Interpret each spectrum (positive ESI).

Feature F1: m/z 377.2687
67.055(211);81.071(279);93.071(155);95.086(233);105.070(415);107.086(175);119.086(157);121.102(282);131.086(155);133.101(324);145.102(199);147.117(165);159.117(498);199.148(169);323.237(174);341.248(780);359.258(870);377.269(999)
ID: Fragment formulas: 359.258 C23H35O3+, 341.248 C23H33O2+, 159.117 C12H15+, 133.101 C10H13+, 121.102 C9H13+, 105.070 C8H9+. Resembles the [M+H-H2O]+ spectrum of cholic acid (CC(CCC(=O)O)C1CCC2C3C(O)CC4CC(O)CCC4(C)C3CC(O)C12C, m/z 391.2843); the precursor differs by -CH2. That gives C23H37O4+. Treat the relationship as a lead only. tR 367 s.

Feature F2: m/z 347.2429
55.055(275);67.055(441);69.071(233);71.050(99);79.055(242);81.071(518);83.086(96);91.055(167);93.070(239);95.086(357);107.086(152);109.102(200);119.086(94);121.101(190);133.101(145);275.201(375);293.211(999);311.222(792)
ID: Fragments: 311.222 C18H31O4+, 293.211 C18H29O3+, 275.201 C18H27O2+, 95.086 C7H11+, 81.071 C6H9+, 67.055 C5H7+. Likely formula C18H34O6 ([M+H]+, ion C18H35O6+). (p = 0.96). tR 367 s.

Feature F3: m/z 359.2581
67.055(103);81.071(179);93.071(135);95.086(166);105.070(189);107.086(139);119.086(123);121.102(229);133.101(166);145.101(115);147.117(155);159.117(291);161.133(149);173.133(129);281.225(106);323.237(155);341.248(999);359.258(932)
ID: Ion formula C23H35O3+; adduct and structure open. Likely class: Steroids and steroid derivatives. (p = 1.00). tR 368 s.

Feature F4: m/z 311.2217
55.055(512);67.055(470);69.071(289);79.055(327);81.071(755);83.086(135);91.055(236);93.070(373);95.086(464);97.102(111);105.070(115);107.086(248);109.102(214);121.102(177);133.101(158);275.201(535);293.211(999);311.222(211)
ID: Assigned ions: 293.211 C18H29O3+, 275.201 C18H27O2+, 95.086 C7H11+, 81.071 C6H9+, 67.055 C5H7+, 55.055 C4H7+. Ion formula C18H31O4+; adduct and structure open. Likely class: Fatty Acyls. (p = 1.00) Co-elutes with F2, which gives this ion as a fragment: possibly formed in the source. tR 369 s.

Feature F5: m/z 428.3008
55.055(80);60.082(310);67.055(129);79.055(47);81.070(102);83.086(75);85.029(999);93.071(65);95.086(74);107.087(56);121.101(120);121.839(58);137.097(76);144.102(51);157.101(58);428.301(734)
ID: acylcarnitine; CAR 16:2;O2; C23H41NO6; [M+H]+. tR 373 s.

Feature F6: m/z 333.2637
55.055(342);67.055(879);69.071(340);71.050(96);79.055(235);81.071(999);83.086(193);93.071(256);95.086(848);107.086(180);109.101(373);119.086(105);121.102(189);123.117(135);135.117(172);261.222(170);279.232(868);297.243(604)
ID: Likely formula C18H36O5 ([M+H]+, ion C18H37O5+). Likely class: Fatty Acyls. (p = 0.98). tR 374 s.
Structure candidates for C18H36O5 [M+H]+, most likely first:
- CCCCCC(O)C(O)CC(O)CCCCCCCCC(=O)O (in silico) (0.05)
- 9,10,13-trihydroxystearic acid, CCCCCC(O)CCC(O)C(O)CCCCCCCC(=O)O (0.04)
- 9,12,13-trihydroxyoctadecanoic acid, CCCCCC(O)C(O)CCC(O)CCCCCCCC(=O)O (in silico) (0.03)
- none of these (0.88)

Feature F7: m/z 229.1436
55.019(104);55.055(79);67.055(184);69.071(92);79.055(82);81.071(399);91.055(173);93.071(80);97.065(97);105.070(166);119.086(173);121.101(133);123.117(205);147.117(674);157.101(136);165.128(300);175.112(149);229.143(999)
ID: Fragments: 165.128 C11H17O+, 147.117 C11H15+, 81.071 C6H9+. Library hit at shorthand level: FA 12:2;O2 | C12H20O4 | [M+H]+. Belongs to fatty acid. tR 376 s.

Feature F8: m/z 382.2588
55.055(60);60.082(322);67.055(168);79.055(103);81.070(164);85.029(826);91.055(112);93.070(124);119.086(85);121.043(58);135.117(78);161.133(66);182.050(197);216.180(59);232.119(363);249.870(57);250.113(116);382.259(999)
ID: Level 3: CAR 14:3;O | C21H35NO5 | [M+H]+. tR 378 s.

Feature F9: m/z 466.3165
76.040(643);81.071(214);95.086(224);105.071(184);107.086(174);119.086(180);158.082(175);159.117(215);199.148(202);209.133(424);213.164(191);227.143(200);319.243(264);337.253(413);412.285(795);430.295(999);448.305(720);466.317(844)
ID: Putatively glycocholic acid (C26H43NO6, [M+H]+): CC(CCC(=O)NCC(=O)O)C1CCC2C3C(O)CC4CC(O)CCC4(C)C3CC(O)C12C. tR 379 s.

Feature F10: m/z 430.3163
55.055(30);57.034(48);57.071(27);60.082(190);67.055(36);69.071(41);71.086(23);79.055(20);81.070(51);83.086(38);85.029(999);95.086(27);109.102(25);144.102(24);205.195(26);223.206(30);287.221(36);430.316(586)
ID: Fragments: 85.029 C4H5O2+, 60.082 C3H10N+. Fragments are those of a acylcarnitine. Mass fits CAR 16:1;O2, C23H43NO6, as [M+H]+. tR 392 s.

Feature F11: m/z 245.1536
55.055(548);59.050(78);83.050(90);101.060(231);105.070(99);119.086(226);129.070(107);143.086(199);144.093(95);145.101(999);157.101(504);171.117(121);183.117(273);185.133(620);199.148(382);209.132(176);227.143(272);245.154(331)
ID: Ion formula C16H21O2+; adduct and structure open. (p = 0.99). tR 398 s.

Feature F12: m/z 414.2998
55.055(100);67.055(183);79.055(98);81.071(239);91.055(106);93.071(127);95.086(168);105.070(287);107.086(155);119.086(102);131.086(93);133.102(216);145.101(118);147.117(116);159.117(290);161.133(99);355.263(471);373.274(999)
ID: Ion formula C26H40NO3+; adduct and structure open. (p = 0.97). tR 405 s.

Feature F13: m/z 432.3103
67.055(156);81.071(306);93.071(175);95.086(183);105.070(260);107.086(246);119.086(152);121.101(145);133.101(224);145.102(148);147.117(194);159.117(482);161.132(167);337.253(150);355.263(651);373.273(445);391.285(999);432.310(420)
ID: Ion formula C26H42NO4+; adduct and structure open. Likely class: Steroids and steroid derivatives. (p = 0.96). tR 405 s.

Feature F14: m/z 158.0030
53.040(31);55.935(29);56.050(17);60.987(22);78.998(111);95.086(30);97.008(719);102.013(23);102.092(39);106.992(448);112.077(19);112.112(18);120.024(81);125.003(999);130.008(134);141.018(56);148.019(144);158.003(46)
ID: Not annotated. tR 460 s.

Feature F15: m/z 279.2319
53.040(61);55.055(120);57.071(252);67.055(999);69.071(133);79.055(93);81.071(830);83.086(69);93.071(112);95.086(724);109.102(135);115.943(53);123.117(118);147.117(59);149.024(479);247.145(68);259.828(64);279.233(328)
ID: Fragments: 95.086 C7H11+, 81.071 C6H9+, 67.055 C5H7+, 57.071 C4H9+. Ion formula C18H31O2+; adduct and structure open. (p = 1.00). tR 481 s.

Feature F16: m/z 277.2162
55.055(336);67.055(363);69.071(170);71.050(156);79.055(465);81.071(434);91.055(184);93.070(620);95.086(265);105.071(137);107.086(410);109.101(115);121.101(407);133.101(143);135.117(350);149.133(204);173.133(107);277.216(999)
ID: Fragment formulas: 121.101 C9H13+, 107.086 C8H11+, 93.070 C7H9+, 81.071 C6H9+, 79.055 C6H7+, 67.055 C5H7+. Ion formula C18H29O2+; adduct and structure open. (p = 1.00). tR 490 s.

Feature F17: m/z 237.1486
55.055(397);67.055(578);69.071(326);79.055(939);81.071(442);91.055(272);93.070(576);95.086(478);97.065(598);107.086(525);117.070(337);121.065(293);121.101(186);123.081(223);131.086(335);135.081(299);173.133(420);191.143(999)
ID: Level 3: related to the [M+H-H2O]+ ion of 2-(6-hydroxy-6-methyloctyl)-2H-furan-5-one, CCC(C)(O)CCCCCC1C=CC(=O)O1, with +CO (+27.9949 Da). Ion formula C14H21O3+. The scaffold is a hypothesis. tR 491 s.

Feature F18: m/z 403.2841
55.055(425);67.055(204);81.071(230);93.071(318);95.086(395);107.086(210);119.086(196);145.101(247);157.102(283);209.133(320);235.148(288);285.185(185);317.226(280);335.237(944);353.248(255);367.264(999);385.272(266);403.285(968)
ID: Main product ions: 367.264 C25H35O2+, 95.086 C7H11+, 55.055 C4H7+. Ion formula C25H39O4+; adduct and structure open. Likely class: Steroids and steroid derivatives. (p = 0.99). tR 495 s.
Structure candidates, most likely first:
- COC(=O)CCC(C)C1CCC2C3C(=O)CC4CC(O)CCC4(C)C3CC(O)C12C as [M+H-H2O]+ (0.38)
- COC(=O)CCC(C)C1CC(O)C2C3C(O)CC4CC(O)CCC4(C)C3CC(O)C12C as [M+H-2H2O]+ (0.10)
- none of these (0.52)

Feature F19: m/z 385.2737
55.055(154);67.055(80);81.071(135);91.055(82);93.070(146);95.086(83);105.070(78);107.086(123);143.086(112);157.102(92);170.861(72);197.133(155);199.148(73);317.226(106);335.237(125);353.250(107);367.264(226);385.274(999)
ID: Ion formula C25H37O3+; adduct and structure open. (p = 0.99). tR 497 s.
Structure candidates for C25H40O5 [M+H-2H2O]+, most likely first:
- COC(=O)CCC(C)C1CCC2C3C(=O)CC4CC(O)CCC4(C)C3CC(O)C12C (0.21)
- none of these (0.79)

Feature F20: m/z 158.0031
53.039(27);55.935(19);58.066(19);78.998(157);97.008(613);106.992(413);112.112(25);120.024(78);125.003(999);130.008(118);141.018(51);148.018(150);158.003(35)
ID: No confident match or formula. tR 506 s.

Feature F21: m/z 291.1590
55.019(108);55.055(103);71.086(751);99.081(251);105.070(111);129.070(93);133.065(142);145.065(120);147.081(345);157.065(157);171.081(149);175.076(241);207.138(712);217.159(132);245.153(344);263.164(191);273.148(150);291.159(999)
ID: Ion formula C17H23O4+; adduct and structure open. (p = 0.98). tR 510 s.

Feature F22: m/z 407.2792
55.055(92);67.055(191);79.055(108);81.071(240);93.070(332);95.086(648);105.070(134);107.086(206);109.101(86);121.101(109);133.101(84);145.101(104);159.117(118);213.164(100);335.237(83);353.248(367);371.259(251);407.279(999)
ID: Peaks explained: 371.259 C24H35O3+, 353.248 C24H33O2+, 107.086 C8H11+, 95.086 C7H11+, 93.070 C7H9+, 81.071 C6H9+. Ion formula C24H39O5+; adduct and structure open. (p = 1.00). tR 544 s.

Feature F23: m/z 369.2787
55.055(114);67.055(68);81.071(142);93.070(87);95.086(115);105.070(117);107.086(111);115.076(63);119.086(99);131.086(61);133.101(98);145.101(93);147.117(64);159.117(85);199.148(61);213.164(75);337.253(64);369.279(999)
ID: Ion formula C25H37O2+; adduct and structure open. Likely class: Steroids and steroid derivatives. (p = 0.99). tR 546 s.

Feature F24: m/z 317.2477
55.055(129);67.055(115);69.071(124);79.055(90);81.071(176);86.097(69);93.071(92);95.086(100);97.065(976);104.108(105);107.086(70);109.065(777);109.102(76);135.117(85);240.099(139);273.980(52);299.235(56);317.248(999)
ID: Likely formula C21H32O2 ([M+H]+, ion C21H33O2+). Likely class: Steroids and steroid derivatives. (p = 0.96). tR 574 s.
Structure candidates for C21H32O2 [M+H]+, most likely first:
- Calusterone, CC1CC2=CC(=O)CCC2(C)C2CCC3(C)C(CCC3(C)O)C12 (0.26)
- 20-hydroxypregn-4-en-3-one, CC(O)C1CCC2C3CCC4=CC(=O)CCC4(C)C3CCC12C (0.25)
- Ethyltestosterone, CCC1(O)CCC2C3CCC4=CC(=O)CCC4(C)C3CCC21C (0.08)
- CC12CCC(=O)C=C1CCC1C2CCC2(C)C(CCO)CCC12 (0.07)
- CC1CC2=CC(=O)CCC2(C)C2CCC3(C)C(O)CCC3C12C (0.05)
- none of these (0.29)

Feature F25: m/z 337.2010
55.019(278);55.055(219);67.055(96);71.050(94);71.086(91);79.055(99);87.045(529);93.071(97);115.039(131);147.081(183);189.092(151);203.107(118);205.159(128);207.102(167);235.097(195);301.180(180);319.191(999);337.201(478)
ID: Fragments: 319.191 C19H27O4+, 235.097 C13H15O4+, 147.081 C10H11O+, 87.045 C4H7O2+, 55.055 C4H7+, 55.019 C3H3O+. Ion formula C19H29O5+; adduct and structure open. (p = 0.98). tR 586 s.

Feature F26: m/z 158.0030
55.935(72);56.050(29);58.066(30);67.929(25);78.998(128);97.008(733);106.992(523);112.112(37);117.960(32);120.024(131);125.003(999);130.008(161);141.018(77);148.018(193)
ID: No confident match or formula. tR 625 s.

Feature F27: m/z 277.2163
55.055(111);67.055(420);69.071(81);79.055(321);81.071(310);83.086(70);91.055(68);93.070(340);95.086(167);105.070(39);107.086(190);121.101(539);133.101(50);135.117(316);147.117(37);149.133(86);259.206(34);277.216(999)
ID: Ion formula C18H29O2+; adduct and structure open. Likely class: Fatty Acyls. (p = 1.00). tR 644 s.

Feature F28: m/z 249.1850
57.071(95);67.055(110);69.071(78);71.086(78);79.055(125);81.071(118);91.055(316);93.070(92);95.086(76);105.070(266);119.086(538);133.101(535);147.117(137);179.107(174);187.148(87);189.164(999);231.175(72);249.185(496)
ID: Assigned ions: 189.164 C14H21+, 179.107 C11H15O2+, 133.101 C10H13+, 119.086 C9H11+, 105.070 C8H9+, 91.055 C7H7+. Ion formula C16H25O2+; adduct and structure open. (p = 1.00). tR 697 s.

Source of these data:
Source: Mus musculus
Mass spectrometer: Q Exactive
Preparation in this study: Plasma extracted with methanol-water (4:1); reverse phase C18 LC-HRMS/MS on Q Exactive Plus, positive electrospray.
Sample metadata: material: blood plasma; treatment: control diet; extract: methanol-water (4:1); strain: C57Bl/6j; health: healthy; method: C18 positive, Q Exactive Plus
Title: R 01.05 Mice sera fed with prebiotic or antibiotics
Keywords: C57Bl/6, Mice, plasma
